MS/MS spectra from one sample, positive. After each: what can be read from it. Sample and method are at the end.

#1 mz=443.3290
strong (>30%): 443.3304 [precursor]
medium (5-30%): 55.0550 [C4H7+] 57.0707 [C4H9+] 69.0705 [C5H9+] 70.0658 [C4H8N+] 81.0704 [C6H9+] 83.0861 [C6H11+] 86.0969 [C5H12N+] 87.0268 [C4H7S+] 95.0860 [C7H11+] 116.0531 [C5H10NS+] 140.1070 [C8H14NO+] 172.0785 226.2531 [C15H32N+] 284.2401 [C17H34NS+ (loss of C7H13NO3)] 426.3023
weak (<5%): 74.0064 [C2H4NS+] 97.1018 [C7H13+] 99.0267 [C5H7S+] 101.0425 [C5H9S+] 132.1022 [C6H14NO2+] 397.3234
ID: C24H47N2O3S+ fits the precursor and fragments; [M+H]+ of C24H46N2O3S. Structure not assigned. tR 3.3 min.

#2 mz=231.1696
strong (>30%): 72.0814 [C4H10N+ (loss of C7H13NO3)] 86.0969 [C5H12N+ (loss of C6H11NO3)]
medium (5-30%): 55.0550 [C4H7+ (loss of C7H16N2O3)] 231.1710 [precursor]
weak (<5%): 132.1022 [C6H14NO2+ (loss of C5H9NO)]
ID: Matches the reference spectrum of ValylIsoleucine. Formula C11H22N2O3, ion [M+H]+, structure CCC(C)C(NC(=O)C(N)C(C)C)C(=O)O. No standard was run, so an isomer is possible. Belongs to Organic acids and derivatives / Carboxylic acids and derivatives. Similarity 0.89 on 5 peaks. tR 3.3 min.

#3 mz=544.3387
strong (>30%): 86.0969 [C5H12N+] 104.1073 [C5H14NO+] 184.0734 [C5H15NO4P+]
medium (5-30%): 60.0815 [C3H10N+] 125.0000 [C2H6O4P+] 544.3400 [precursor]
weak (<5%): 71.0736 91.0546 98.9845 526.3287
ID: [M+H]+ of LPC 20:4, C28H50NO7P (rule-based lipid annotation). tR 3.4 min.

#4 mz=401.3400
strong (>30%): 401.3409 [precursor]
medium (5-30%): 67.0549 [C5H7+] 69.0706 [C5H9+] 81.0704 [C6H9+] 93.0702 [C7H9+] 95.0859 [C7H11+] 107.0858 [C8H11+] 109.1014 [C8H13+] 175.1118 [C12H15O+] 184.0731 383.3310 [C27H43O+ (loss of H2O)]
weak (<5%): 55.0550 [C4H7+] 57.0706 [C4H9+] 71.0861 [C5H11+] 83.0860 [C6H11+] 105.0703 [C8H9+] 121.1014 [C9H13+] 135.1169 [C10H15+] 145.1013 [C11H13+] 157.1016 [C12H13+] 159.1169 [C12H15+] 264.2693
ID: The ion is best explained as C27H45O2+. tR 3.4 min.

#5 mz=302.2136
strong (>30%): 302.2144 [precursor]
medium (5-30%): 55.0550 [C4H7+] 57.0706 [C4H9+] 58.9957 [C2H3S+] 67.0549 [C5H7+] 69.0705 [C5H9+] 76.0222 [C2H6NS+] 81.0704 [C6H9+] 83.0860 [C6H11+] 86.9903 [C3H3OS+] 87.0267 [C4H7S+] 88.0220 [C3H6NS+] 95.0859 [C7H11+] 97.1016 [C7H13+] 101.0424 [C5H9S+] 109.1015 [C8H13+ (loss of C8H19NO2S)] 198.2216 [C13H28N+ (loss of C3H4O2S)] 213.1669 [C13H25S+ (loss of C3H7NO2)] 256.2091 [C15H30NS+ (loss of CH2O2)] 285.1879 [C16H29O2S+ (loss of NH3)]
weak (<5%): 115.0578 [C6H11S+ (loss of C10H21NO2)] 122.0271 [C3H8NO2S+ (loss of C13H24)]
ID: Ion C16H32NO2S+, likely [M+H]+ of C16H31NO2S; structure open. Class: Carboxylic acids and derivatives. (p = 0.97). tR 3.4 min.
Chance of each structure for C16H31NO2S [M+H]+: 2-dodecyl-1,3-thiazolidine-4-carboxylic acid, CCCCCCCCCCCCC1NC(C(=O)O)CS1 (0.44) | CCCCCCCCCCC(C)C1NC(C(=O)O)CS1 (in silico) (0.04) | none of these (0.52)

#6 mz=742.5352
strong (>30%): 67.0549 [C5H7+] 81.0704 [C6H9+] 601.5183 [C39H69O4+ (loss of C2H8NO4P)]
medium (5-30%): 55.0550 [C4H7+] 57.0706 [C4H9+] 69.0705 [C5H9+] 79.0548 [C6H7+] 83.0860 [C6H11+] 91.0546 [C7H7+] 93.0703 [C7H9+] 95.0859 [C7H11+] 97.1015 [C7H13+] 107.0858 [C8H11+] 109.1015 [C8H13+] 121.1013 [C9H13+]
weak (<5%): 71.0861 105.0701 119.0857 123.1169 133.1008 135.1169 306.2782
ID: Fragments are those of a phosphatidylethanolamine. Mass fits PE 36:3, C41H76NO8P, as [M+H]+. Sum composition; the individual chains are not resolved. tR 3.5 min.

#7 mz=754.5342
strong (>30%): 57.0706 [C4H9+] 67.0549 [C5H7+] 91.0546 [C7H7+] 327.2890 [C20H39O3+] 613.5175 [C40H69O4+ (loss of C2H8NO4P)]
medium (5-30%): 55.0550 [C4H7+] 57.0342 [C3H5O+] 69.0705 [C5H9+] 71.0861 [C5H11+] 79.0548 [C6H7+] 81.0704 [C6H9+] 83.0860 [C6H11+] 85.1016 [C6H13+] 86.0969 [C5H12N+] 93.0703 [C7H9+] 95.0859 [C7H11+] 105.0702 [C8H9+] 109.1015 [C8H13+] 119.0857 [C9H11+] 184.0733 [C5H15NO4P+] 296.2948 [C19H38NO+] 361.2733 [C23H37O3+]
ID: Composition C42H77NO8P+; not identified further. Class: Glycerophospholipids. (p = 1.00). tR 3.5 min.

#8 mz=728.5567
strong (>30%): 67.0549 [C5H7+] 69.0705 [C5H9+] 81.0705 [C6H9+] 83.0859 [C6H11+] 95.0860 [C7H11+] 184.0734 [C5H15NO4P+] 337.2734 [C21H37O3+] 339.2888 [C21H39O3+] 392.2918 [C20H43NO4P+] 587.5101
medium (5-30%): 55.0550 [C4H7+] 57.0342 [C3H5O+] 57.0707 [C4H9+] 71.0862 [C5H11+] 79.0548 [C6H7+] 86.0969 [C5H12N+] 91.0549 [C7H7+] 93.0704 [C7H9+] 97.1017 [C7H13+] 107.0859 [C8H11+] 109.1016 [C8H13+] 124.9999 [C2H6O4P+]
ID: Composition C41H79NO7P+; not identified further. Class: Glycerophospholipids. (p = 0.94). tR 3.5 min.

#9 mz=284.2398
strong (>30%): 74.0065 [C2H4NS+] 284.2405 [precursor]
medium (5-30%): 55.0550 [C4H7+] 57.0707 [C4H9+] 67.0548 [C5H7+] 69.0705 [C5H9+] 70.0658 [C4H8N+] 71.0860 [C5H11+] 81.0705 [C6H9+] 83.0858 [C6H11+] 87.0266 [C4H7S+ (loss of C13H27N)] 93.0702 [C7H9+ (loss of C10H25NS)] 95.0859 [C7H11+ (loss of C10H23NS)] 99.0268 [C5H7S+ (loss of C12H27N)] 113.0420 [C6H9S+ (loss of C11H25N)] 116.0532 [C5H10NS+ (loss of C12H24)] 267.2136 [C17H31S+ (loss of NH3)]
weak (<5%): 85.0111 [C4H5S+ (loss of C13H29N)] 88.0221 [C3H6NS+ (loss of C14H28)] 97.1017 [C7H13+ (loss of C10H21NS)] 101.0424 [C5H9S+ (loss of C12H25N)] 102.0376 [C4H8NS+ (loss of C13H26)]
ID: Formula only (level 4): C17H33NS, [M+H]+. tR 3.5 min.

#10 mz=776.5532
strong (>30%): 86.0969 [C5H12N+] 184.0734 [C5H15NO4P+]
medium (5-30%): 55.0550 [C4H7+] 60.0815 [C3H10N+] 67.0549 [C5H7+] 69.0705 [C5H9+] 79.0548 [C6H7+] 81.0704 [C6H9+] 83.0860 [C6H11+] 91.0547 [C7H7+] 93.0703 [C7H9+] 95.0859 [C7H11+] 105.0702 [C8H9+] 124.9999 [C2H6O4P+] 185.0769 186.0777 361.2733 [C23H37O3+] 385.2732 387.2882 389.3046 [C25H41O3+] 635.5402
weak (<5%): 98.9844 [H4O4P+]
ID: Composition C45H79NO7P+; not identified further. Class: Glycerophospholipids. (p = 0.98). tR 3.6 min.

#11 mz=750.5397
strong (>30%): 67.0549 [C5H7+] 79.0548 [C6H7+] 81.0704 [C6H9+] 91.0547 [C7H7+] 93.0703 [C7H9+] 95.0859 [C7H11+] 361.2733 [C23H37O3+] 387.2886 [C25H39O3+] 390.2764 [C20H41NO4P+]
medium (5-30%): 55.0550 [C4H7+] 57.0343 [C3H5O+] 57.0706 [C4H9+] 69.0705 [C5H9+] 105.0702 [C8H9+] 107.0858 [C8H11+] 109.1015 [C8H13+] 117.0700 [C9H9+] 119.0857 [C9H11+] 131.0857 [C10H11+] 133.1013 [C10H13+] 184.0735 [C5H15NO4P+] 609.5234
ID: Composition C43H77NO7P+; not identified further. Class: Glycerophospholipids. (p = 0.96). tR 3.6 min.

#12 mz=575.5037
strong (>30%): 57.0706 [C4H9+] 67.0549 [C5H7+] 81.0704 [C6H9+] 95.0859 [C7H11+] 575.5031 [precursor]
medium (5-30%): 55.0550 [C4H7+] 69.0705 [C5H9+] 71.0861 [C5H11+] 79.0548 [C6H7+] 83.0860 [C6H11+] 85.1016 [C6H13+] 91.0547 [C7H7+] 93.0703 [C7H9+] 97.1015 [C7H13+] 107.0859 [C8H11+] 109.1014 [C8H13+] 123.1170 [C9H15+] 239.2368 [C16H31O+] 263.2366 [C18H31O+]
weak (<5%): 63.9455 105.0701 [C8H9+] 121.1013 [C9H13+]
ID: Composition C37H67O4+; not identified further. Class: Glycerolipids. (p = 1.00). tR 3.6 min.

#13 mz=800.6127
strong (>30%): 184.0734 [C5H15NO4P+]
medium (5-30%): 60.0815 [C3H10N+] 86.0969 [C5H12N+] 125.0000 [C2H6O4P+]
weak (<5%): 71.0735 98.9846 104.1073 800.6099 [precursor]
ID: Composition C45H87NO8P+; not identified further. Class: Glycerophospholipids. (p = 1.00). tR 3.6 min.

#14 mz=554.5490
strong (>30%): 311.2942 [C20H39O2+] 554.5510 [precursor]
medium (5-30%): 57.0706 [C4H9+] 70.0658 71.0861 [C5H11+] 88.0761 102.0918 270.2788 [C17H36NO+] 283.2629 [C18H35O2+] 298.3099 [C19H40NO+]
weak (<5%): 55.0550 [C4H7+] 67.0549 [C5H7+] 69.0705 [C5H9+] 81.0706 [C6H9+] 85.1016 [C6H13+] 95.0860 [C7H11+] 106.0871 109.1016 [C8H13+] 225.0439 264.2682 [C18H34N+] 270.3073 288.2893 [C17H38NO2+]
ID: Composition C35H72NO3+; not identified further. (p = 0.99). tR 3.7 min.

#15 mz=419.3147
strong (>30%): 71.0861 [C5H11+] 149.0233 [C8H5O3+]
medium (5-30%): 57.0706 [C4H9+] 85.1017 [C6H13+] 86.0972 155.0107
weak (<5%): 55.0550 69.0704 [C5H9+] 85.9292 98.9844 127.9590 148.0538 167.0340
ID: Formula only (level 4): ion C26H43O4+; adduct uncertain. tR 3.7 min.

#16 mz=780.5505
strong (>30%): 184.0734 [C5H15NO4P+]
medium (5-30%): 60.0815 [C3H10N+] 86.0969 [C5H12N+] 125.0000 [C2H6O4P+]
weak (<5%): 71.0736 98.9845 104.1073 780.5523 [precursor]
ID: Fragments are those of a phosphatidylcholine. Mass fits PC 36:5, C44H78NO8P, as [M+H]+. tR 3.7 min.

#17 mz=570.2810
strong (>30%): 67.0549 79.0548 88.0398 91.0546 [C7H7+] 93.0703 [C7H9+] 98.9846 [H4O4P+] 106.0501 [C3H8NO3+] 385.2729
medium (5-30%): 60.0452 81.0704 95.0859 [C7H11+] 105.0701 [C8H9+] 107.0860 [C8H11+] 117.0702 [C9H9+] 119.0861 [C9H11+] 121.1015 [C9H13+] 129.0701 [C10H9+] 131.0856 [C10H11+] 143.0858 [C11H11+] 145.1014 [C11H13+] 157.1013 [C12H13+] 184.0729
ID: [M+H]+ of C28H44NO9P. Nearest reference: LPS 22:6; the fit is partial. (lysophosphatidylserine). tR 3.8 min.

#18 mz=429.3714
strong (>30%): 165.0910 [C10H13O2+] 429.3727 [precursor]
medium (5-30%): 57.0705 [C4H9+] 67.0550 [C5H7+] 69.0706 [C5H9+] 69.8895 70.0658 71.0861 [C5H11+] 81.0705 [C6H9+] 85.1017 [C6H13+] 95.0857 [C7H11+] 135.0804 [C9H11O+] 137.0962 [C9H13O+] 149.0960 [C10H13O+] 163.1122 [C11H15O+] 175.1116 [C12H15O+] 177.0914 [C11H13O2+] 191.1069 [C12H15O2+] 205.1225 [C13H17O2+] 219.1375 [C14H19O2+] 229.1537 411.3594
ID: Composition C29H49O2+; not identified further. Class: Prenol lipids. (p = 0.99). tR 3.8 min.

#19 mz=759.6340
strong (>30%): 184.0733 [C5H15NO4P+]
medium (5-30%): 60.0815 [C3H10N+] 86.0969 [C5H12N+] 124.9999 [C2H6O4P+]
weak (<5%): 71.0735 98.9845 104.1073 185.0768
ID: Lipid: SM 38:1;O2 (C43H87N2O6P, [M+H]+). Only the total of carbons and double bonds is known. tR 3.8 min.

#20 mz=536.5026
strong (>30%): 262.2526 [C18H32N+]
medium (5-30%): 81.0703 [C6H9+] 82.0656 [C5H8N+] 250.2526 [C17H32N+] 280.2632 [C18H34NO+] 518.4933 [C34H64NO2+ (loss of H2O)]
weak (<5%): 55.0550 56.0501 [C3H6N+] 67.0549 [C5H7+] 69.0705 79.0548 [C6H7+] 83.0860 93.0702 95.0856 96.0811 500.4828
ID: Ion C34H66NO3+, likely [M+H]+ of C34H65NO3; structure open. Class: Sphingolipids. (p = 0.99). tR 3.8 min.

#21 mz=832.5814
strong (>30%): 86.0969 [C5H12N+] 184.0734 [C5H15NO4P+]
medium (5-30%): 60.0815 [C3H10N+] 125.0000 [C2H6O4P+]
weak (<5%): 71.0736 98.9845 104.1073 832.5806 [precursor]
ID: [M+H]+ of PC 40:7, C48H82NO8P (rule-based lipid annotation). Only the total of carbons and double bonds is known. tR 3.9 min.

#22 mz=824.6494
strong (>30%): 86.0969 [C5H12N+] 184.0733 [C5H15NO4P+]
medium (5-30%): 60.0815 [C3H10N+] 124.9999 [C2H6O4P+]
weak (<5%): 71.0736 98.9845 104.1074
ID: Lipid: PC O-40:4 (C48H90NO7P, [M+H]+). Sum composition; the individual chains are not resolved. tR 3.9 min.

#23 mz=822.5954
strong (>30%): 86.0969 [C5H12N+] 184.0733 [C5H15NO4P+]
medium (5-30%): 60.0815 [C3H10N+] 124.9999 [C2H6O4P+]
weak (<5%): 71.0736 98.9846 104.1074
ID: Composition C47H85NO8P+; not identified further. Class: Glycerophospholipids. (p = 0.99). tR 3.9 min.

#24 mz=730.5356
strong (>30%): 67.0548 [C5H7+] 81.0704 [C6H9+] 184.0732 [C5H15NO4P+] 589.5176 [C38H69O4+ (loss of C2H8NO4P)]
medium (5-30%): 55.0549 [C4H7+] 57.0706 [C4H9+] 69.0704 [C5H9+] 71.0861 [C5H11+] 79.0548 [C6H7+] 83.0860 [C6H11+] 85.1016 [C6H13+] 86.0968 [C5H12N+] 93.0702 [C7H9+] 95.0859 [C7H11+] 97.1014 [C7H13+] 109.1014 [C8H13+] 124.9999 [C2H6O4P+] 339.2887 [C21H39O3+]
weak (<5%): 91.0546 [C7H7+] 107.0857 123.1170 [C9H15+] 306.2789 [C20H36NO+]
ID: Composition C40H77NO8P+; not identified further. Class: Glycerophospholipids. (p = 1.00). tR 3.9 min.

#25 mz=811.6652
strong (>30%): 184.0733 [C5H15NO4P+]
medium (5-30%): 60.0815 [C3H10N+] 86.0969 [C5H12N+] 124.9999 [C2H6O4P+]
weak (<5%): 71.0735 98.9845 104.1074
ID: sphingomyelin; SM 42:3;O2; C47H91N2O6P; [M+H]+. Sum composition; the individual chains are not resolved. tR 4.0 min.

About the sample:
Species: Golden Syrian hamster
Mass spectrometer: Q Exactive Plus
This injection: treatment: antibiotics; health: uninfected; material: gut; method: C8 column, positive mode, Q Exactive Plus
Project: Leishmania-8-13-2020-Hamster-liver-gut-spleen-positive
